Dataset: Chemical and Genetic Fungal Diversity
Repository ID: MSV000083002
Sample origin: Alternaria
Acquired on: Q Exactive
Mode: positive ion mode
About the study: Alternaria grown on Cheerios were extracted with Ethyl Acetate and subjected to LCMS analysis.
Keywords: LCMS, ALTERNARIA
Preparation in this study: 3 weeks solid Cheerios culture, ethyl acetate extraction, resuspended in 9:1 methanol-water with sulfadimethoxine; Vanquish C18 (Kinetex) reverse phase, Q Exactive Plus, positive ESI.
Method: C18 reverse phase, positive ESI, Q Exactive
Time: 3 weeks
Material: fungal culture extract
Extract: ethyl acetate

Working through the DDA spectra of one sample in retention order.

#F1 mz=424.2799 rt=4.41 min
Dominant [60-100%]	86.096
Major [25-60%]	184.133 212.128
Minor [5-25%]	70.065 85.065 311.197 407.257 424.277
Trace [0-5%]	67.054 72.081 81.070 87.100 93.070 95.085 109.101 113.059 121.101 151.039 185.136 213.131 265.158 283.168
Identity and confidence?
C22H38N3O5+; most likely C22H37N3O5 as [M+H]+. No structure assigned. Estimated probability 0.74.
Peaks:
- 70.065 = C4H8N+
- 81.070 = C6H9+
- 85.065 = C5H9O+
- 86.096 = C5H12N+
- 93.070 = C7H9+
- 95.085 = C7H11+
- 184.133 = C10H18NO2+
- 212.128 = C11H18NO3+
- 283.168 = C19H23O2+
- 311.197 = C16H27N2O4+
- 424.277 = C22H38N3O5+ precursor

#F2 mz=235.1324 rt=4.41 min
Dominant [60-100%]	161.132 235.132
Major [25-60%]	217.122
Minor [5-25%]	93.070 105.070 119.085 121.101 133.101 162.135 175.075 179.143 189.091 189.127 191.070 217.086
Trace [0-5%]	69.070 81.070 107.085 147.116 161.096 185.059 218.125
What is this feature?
The ion is C14H19O3+. Estimated probability 1.00.
Peaks:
- 81.070 = C6H9+
- 93.070 = C7H9+
- 105.070 = C8H9+
- 119.085 = C9H11+
- 121.101 = C9H13+
- 133.101 = C10H13+
- 161.096 = C11H13O+ loss of C3H6O2
- 161.132 = C12H17+ loss of C2H2O3
- 175.075 = C11H11O2+ loss of C3H8O
- 179.143 = C12H19O+ loss of C2O2
- 189.091 = C12H13O2+ loss of C2H6O
- 189.127 = C13H17O+ loss of CH2O2
- 191.070 = C11H11O3+ loss of C3H8
- 217.122 = C14H17O2+ loss of H2O
- 235.132 = C14H19O3+ precursor

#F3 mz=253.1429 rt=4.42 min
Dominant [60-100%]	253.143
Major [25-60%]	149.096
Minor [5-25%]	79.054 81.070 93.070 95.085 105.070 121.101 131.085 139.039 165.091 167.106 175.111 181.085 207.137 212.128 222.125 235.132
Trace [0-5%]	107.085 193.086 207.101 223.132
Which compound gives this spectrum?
C14H21O4+; most likely C14H20O4 as [M+H]+. No structure assigned. Estimated probability 0.99.
Peaks:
- 79.054 = C6H7+
- 81.070 = C6H9+
- 93.070 = C7H9+
- 95.085 = C7H11+
- 105.070 = C8H9+
- 107.085 = C8H11+
- 121.101 = C9H13+
- 131.085 = C10H11+
- 139.039 = C7H7O3+
- 149.096 = C10H13O+
- 165.091 = C10H13O2+ loss of C4H8O2
- 167.106 = C10H15O2+ loss of C4H6O2
- 175.111 = C12H15O+ loss of C2H6O3
- 181.085 = C10H13O3+ loss of C4H8O
- 193.086 = C11H13O3+ loss of C3H8O
- 207.101 = C12H15O3+ loss of C2H6O
- 207.137 = C13H19O2+ loss of CH2O2
- 222.125 = C13H18O3+•
- 223.132 = C13H19O3+ loss of CH2O
- 235.132 = C14H19O3+ loss of H2O
- 253.143 = C14H21O4+ precursor
Ranked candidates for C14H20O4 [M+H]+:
- 0.10 CCC(C=C(C)c1cc(OC)c(C)c(=O)o1)CO
- 0.90 none of these

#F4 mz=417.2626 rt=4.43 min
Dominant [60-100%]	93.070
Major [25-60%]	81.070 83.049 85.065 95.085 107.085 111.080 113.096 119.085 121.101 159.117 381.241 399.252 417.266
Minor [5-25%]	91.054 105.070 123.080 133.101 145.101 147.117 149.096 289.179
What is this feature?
The ion is C25H37O5+. Estimated probability 1.00.
Peaks:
- 81.070 = C6H9+
- 83.049 = C5H7O+
- 85.065 = C5H9O+
- 91.054 = C7H7+
- 93.070 = C7H9+
- 95.085 = C7H11+
- 105.070 = C8H9+
- 107.085 = C8H11+
- 111.080 = C7H11O+
- 113.096 = C7H13O+
- 119.085 = C9H11+
- 121.101 = C9H13+
- 123.080 = C8H11O+
- 133.101 = C10H13+
- 145.101 = C11H13+
- 147.117 = C11H15+
- 149.096 = C10H13O+
- 159.117 = C12H15+
- 289.179 = C18H25O3+
- 381.241 = C25H33O3+ loss of 2 H2O
- 399.252 = C25H35O4+ loss of H2O
- 417.266 = C25H37O5+ precursor

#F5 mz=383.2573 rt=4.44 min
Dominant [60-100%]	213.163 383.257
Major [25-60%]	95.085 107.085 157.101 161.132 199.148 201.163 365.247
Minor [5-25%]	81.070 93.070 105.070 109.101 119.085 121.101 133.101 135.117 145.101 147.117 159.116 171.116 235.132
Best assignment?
Tentative composition C25H35O3+. Estimated probability 0.81.
Peaks:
- 81.070 = C6H9+
- 93.070 = C7H9+
- 95.085 = C7H11+
- 105.070 = C8H9+
- 107.085 = C8H11+
- 109.101 = C8H13+
- 119.085 = C9H11+
- 121.101 = C9H13+
- 133.101 = C10H13+
- 135.117 = C10H15+
- 145.101 = C11H13+
- 147.117 = C11H15+
- 157.101 = C12H13+
- 159.116 = C12H15+
- 161.132 = C12H17+
- 171.116 = C13H15+
- 199.148 = C15H19+
- 201.163 = C15H21+
- 213.163 = C16H21+
- 235.132 = C14H19O3+
- 365.247 = C25H33O2+ loss of H2O
- 383.257 = C25H35O3+ precursor
